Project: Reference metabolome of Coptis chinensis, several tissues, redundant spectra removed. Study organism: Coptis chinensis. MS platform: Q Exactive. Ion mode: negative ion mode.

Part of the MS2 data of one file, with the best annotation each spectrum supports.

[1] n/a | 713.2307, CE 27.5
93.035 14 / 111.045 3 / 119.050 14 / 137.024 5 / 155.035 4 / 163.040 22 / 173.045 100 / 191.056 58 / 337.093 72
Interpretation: Ion formula probably C32H41O18-.
Peaks: 337.093 C16H17O8- | 191.056 C7H11O6- | 173.045 C7H9O5- | 163.040 C9H7O3- | 155.035 C7H7O4- | 137.024 C7H5O3- | 119.050 C8H7O- | 93.035 C6H5O-

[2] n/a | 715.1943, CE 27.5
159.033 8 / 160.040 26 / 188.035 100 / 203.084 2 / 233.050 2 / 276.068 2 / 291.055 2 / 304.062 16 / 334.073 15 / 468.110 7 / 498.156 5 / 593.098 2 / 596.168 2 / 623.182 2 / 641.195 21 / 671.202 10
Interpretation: Unassigned.

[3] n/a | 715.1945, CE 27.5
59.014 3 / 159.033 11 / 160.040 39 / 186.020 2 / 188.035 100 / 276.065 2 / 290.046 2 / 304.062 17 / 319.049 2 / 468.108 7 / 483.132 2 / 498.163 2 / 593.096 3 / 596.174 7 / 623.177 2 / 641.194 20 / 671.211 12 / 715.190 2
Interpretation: Unassigned.

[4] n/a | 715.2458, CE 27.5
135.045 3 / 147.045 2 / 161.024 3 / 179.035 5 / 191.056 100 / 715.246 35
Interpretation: The ion is C32H43O18-.
Peaks: 715.246 C32H43O18- (precursor) | 191.056 C7H11O6- | 179.035 C9H7O4-

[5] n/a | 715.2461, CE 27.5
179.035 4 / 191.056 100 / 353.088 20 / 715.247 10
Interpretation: Ion C32H43O18-, likely [M-H]- of C32H44O18; structure open.
Peaks: 715.247 C32H43O18- (precursor) | 353.088 C16H17O9- | 191.056 C7H11O6-

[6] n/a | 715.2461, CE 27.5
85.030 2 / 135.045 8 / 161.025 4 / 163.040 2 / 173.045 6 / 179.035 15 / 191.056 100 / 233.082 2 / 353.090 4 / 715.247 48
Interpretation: Ion C32H43O18-, likely [M-H]- of C32H44O18; structure open.
Peaks: 715.247 C32H43O18- (precursor) | 191.056 C7H11O6- | 179.035 C9H7O4- | 173.045 C7H9O5- | 161.025 C9H5O3- | 135.045 C8H7O2-

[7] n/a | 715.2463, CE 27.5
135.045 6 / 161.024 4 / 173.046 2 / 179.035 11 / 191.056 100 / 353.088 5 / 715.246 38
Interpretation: The ion is C32H43O18-.
Peaks: 715.246 C32H43O18- (precursor) | 353.088 C16H17O9- | 191.056 C7H11O6- | 179.035 C9H7O4- | 135.045 C8H7O2-

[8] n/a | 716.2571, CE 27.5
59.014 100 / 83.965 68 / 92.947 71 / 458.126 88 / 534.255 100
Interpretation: Unknown.

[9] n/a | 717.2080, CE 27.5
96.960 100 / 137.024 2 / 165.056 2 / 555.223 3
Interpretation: Not annotated.

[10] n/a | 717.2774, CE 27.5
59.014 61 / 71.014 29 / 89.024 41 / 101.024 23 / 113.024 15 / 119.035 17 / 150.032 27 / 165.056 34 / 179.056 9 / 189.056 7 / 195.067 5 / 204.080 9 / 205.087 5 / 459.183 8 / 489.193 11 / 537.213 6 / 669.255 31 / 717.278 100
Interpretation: Ion C36H45O15-, likely [M-H]- of C36H46O15; structure open.
Peaks: 717.278 C36H45O15- (precursor) | 669.255 C35H41O13- | 537.213 C30H33O9- | 489.193 C29H29O7- | 459.183 C28H27O6- | 205.087 C12H13O3- | 204.080 C12H12O3-• | 195.067 C10H11O4- | 189.056 C11H9O3- | 179.056 C6H11O6- | 165.056 C9H9O3- | 150.032 C8H6O3-• | 119.035 C4H7O4- | 113.024 C5H5O3- | 101.024 C4H5O3- | 89.024 C3H5O3- | 71.014 C3H3O2- | 59.014 C2H3O2-

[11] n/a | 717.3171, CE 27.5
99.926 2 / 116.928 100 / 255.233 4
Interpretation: Unknown.

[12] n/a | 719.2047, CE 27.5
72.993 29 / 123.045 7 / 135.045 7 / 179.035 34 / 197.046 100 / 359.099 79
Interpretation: The ion is C30H39O20-.
Peaks: 359.099 C15H19O10- | 197.046 C9H9O5- | 179.035 C9H7O4- | 135.045 C8H7O2- | 123.045 C7H7O2- | 72.993 C2HO3-

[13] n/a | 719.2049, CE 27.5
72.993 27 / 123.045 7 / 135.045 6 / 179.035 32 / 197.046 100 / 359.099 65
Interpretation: The ion is C30H39O20-.
Peaks: 359.099 C15H19O10- | 197.046 C9H9O5- | 179.035 C9H7O4- | 135.045 C8H7O2- | 123.045 C7H7O2- | 72.993 C2HO3-

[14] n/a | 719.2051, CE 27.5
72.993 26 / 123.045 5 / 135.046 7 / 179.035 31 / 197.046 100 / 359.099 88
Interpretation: The ion is C30H39O20-.
Peaks: 359.099 C15H19O10- | 197.046 C9H9O5- | 179.035 C9H7O4- | 135.046 C8H7O2- | 123.045 C7H7O2- | 72.993 C2HO3-

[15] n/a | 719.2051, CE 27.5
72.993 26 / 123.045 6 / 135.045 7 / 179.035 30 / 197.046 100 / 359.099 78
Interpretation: The ion is C30H39O20-.
Peaks: 359.099 C15H19O10- | 197.046 C9H9O5- | 179.035 C9H7O4- | 135.045 C8H7O2- | 123.045 C7H7O2- | 72.993 C2HO3-

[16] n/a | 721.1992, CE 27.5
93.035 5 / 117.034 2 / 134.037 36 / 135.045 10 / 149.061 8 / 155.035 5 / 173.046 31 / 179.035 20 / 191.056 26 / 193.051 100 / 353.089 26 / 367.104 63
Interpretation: The ion is C33H37O18-.
Peaks: 367.104 C17H19O9- | 353.089 C16H17O9- | 193.051 C10H9O4- | 191.056 C7H11O6- | 179.035 C9H7O4- | 173.046 C7H9O5- | 155.035 C7H7O4- | 149.061 C9H9O2- | 135.045 C8H7O2- | 134.037 C8H6O2-• | 93.035 C6H5O-

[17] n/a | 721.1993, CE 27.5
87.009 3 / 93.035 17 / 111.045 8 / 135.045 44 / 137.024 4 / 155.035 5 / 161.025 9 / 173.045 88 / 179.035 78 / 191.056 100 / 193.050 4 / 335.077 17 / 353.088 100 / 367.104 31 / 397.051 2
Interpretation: The ion is C33H37O18-.
Peaks: 367.104 C17H19O9- | 353.088 C16H17O9- | 335.077 C16H15O8- | 191.056 C7H11O6- | 179.035 C9H7O4- | 173.045 C7H9O5- | 161.025 C9H5O3- | 155.035 C7H7O4- | 137.024 C7H5O3- | 135.045 C8H7O2- | 111.045 C6H7O2- | 93.035 C6H5O-

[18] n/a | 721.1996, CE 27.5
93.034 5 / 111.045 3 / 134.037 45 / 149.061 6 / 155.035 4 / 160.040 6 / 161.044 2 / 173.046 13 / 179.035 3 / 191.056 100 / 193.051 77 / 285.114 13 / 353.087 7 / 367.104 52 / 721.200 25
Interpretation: Ion C33H37O18-, likely [M-H]- of C33H38O18; structure open. Class: Organooxygen compounds.
Peaks: 721.200 C33H37O18- (precursor) | 367.104 C17H19O9- | 353.087 C16H17O9- | 285.114 C17H17O4- | 193.051 C10H9O4- | 191.056 C7H11O6- | 173.046 C7H9O5- | 155.035 C7H7O4- | 149.061 C9H9O2- | 134.037 C8H6O2-• | 93.034 C6H5O-

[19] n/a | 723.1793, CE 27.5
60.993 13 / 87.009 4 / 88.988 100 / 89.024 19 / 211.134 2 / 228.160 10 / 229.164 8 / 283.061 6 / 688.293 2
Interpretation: Unassigned.

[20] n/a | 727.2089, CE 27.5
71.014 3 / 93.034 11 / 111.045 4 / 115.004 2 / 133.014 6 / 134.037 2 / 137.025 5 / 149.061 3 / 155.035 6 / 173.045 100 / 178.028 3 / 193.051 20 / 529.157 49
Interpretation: Ion formula probably C32H39O19-.
Peaks: 529.157 C23H29O14- | 193.051 C10H9O4- | 173.045 C7H9O5- | 155.035 C7H7O4- | 137.025 C7H5O3- | 133.014 C4H5O5- | 93.034 C6H5O-

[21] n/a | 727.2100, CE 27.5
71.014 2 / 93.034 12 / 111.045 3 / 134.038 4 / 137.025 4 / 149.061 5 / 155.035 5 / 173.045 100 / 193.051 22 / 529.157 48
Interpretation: Ion formula probably C32H39O19-.
Peaks: 529.157 C23H29O14- | 193.051 C10H9O4- | 173.045 C7H9O5- | 155.035 C7H7O4- | 149.061 C9H9O2- | 93.034 C6H5O-

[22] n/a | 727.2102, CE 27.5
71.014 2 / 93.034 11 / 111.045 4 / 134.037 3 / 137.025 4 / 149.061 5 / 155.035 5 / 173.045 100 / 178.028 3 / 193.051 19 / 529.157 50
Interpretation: Ion formula probably C32H39O19-.
Peaks: 529.157 C23H29O14- | 193.051 C10H9O4- | 173.045 C7H9O5- | 155.035 C7H7O4- | 149.061 C9H9O2- | 137.025 C7H5O3- | 93.034 C6H5O-

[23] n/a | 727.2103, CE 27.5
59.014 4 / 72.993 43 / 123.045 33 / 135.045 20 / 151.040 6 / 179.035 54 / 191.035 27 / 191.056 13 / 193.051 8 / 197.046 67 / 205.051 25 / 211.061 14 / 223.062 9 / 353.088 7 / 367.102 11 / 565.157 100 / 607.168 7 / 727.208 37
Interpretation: Ion C32H39O19-, likely [M-H]- of C32H40O19; structure open.
Peaks: 727.208 C32H39O19- (precursor) | 607.168 C28H31O15- | 565.157 C26H29O14- | 353.088 C16H17O9- | 223.062 C11H11O5- | 211.061 C10H11O5- | 205.051 C11H9O4- | 197.046 C9H9O5- | 193.051 C10H9O4- | 191.056 C7H11O6- | 191.035 C10H7O4- | 179.035 C9H7O4- | 151.040 C8H7O3- | 135.045 C8H7O2- | 123.045 C7H7O2- | 72.993 C2HO3- | 59.014 C2H3O2-

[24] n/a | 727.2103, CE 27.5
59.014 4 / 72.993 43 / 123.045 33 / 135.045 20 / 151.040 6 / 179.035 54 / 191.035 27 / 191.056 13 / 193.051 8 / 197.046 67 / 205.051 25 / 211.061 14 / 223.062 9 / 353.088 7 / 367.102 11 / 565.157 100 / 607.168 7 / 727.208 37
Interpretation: Ion C32H39O19-, likely [M-H]- of C32H40O19; structure open.
Peaks: 727.208 C32H39O19- (precursor) | 607.168 C28H31O15- | 565.157 C26H29O14- | 353.088 C16H17O9- | 223.062 C11H11O5- | 211.061 C10H11O5- | 205.051 C11H9O4- | 197.046 C9H9O5- | 193.051 C10H9O4- | 191.056 C7H11O6- | 191.035 C10H7O4- | 179.035 C9H7O4- | 151.040 C8H7O3- | 135.045 C8H7O2- | 123.045 C7H7O2- | 72.993 C2HO3- | 59.014 C2H3O2-

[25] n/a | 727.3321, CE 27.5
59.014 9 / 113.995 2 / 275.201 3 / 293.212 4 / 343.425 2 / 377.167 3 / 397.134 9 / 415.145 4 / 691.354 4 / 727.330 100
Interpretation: No confident match or formula.

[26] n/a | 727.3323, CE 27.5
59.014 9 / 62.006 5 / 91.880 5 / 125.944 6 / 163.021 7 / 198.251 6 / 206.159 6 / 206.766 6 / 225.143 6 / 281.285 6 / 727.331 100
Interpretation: Unassigned.

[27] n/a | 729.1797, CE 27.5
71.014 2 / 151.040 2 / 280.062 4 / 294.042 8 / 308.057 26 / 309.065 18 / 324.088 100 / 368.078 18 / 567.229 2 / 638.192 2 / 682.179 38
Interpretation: Unassigned.

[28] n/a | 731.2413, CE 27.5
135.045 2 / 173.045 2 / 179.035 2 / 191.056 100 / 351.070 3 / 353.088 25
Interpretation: No annotation.

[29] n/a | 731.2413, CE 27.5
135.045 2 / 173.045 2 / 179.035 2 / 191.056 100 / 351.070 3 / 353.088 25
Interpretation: Unassigned.
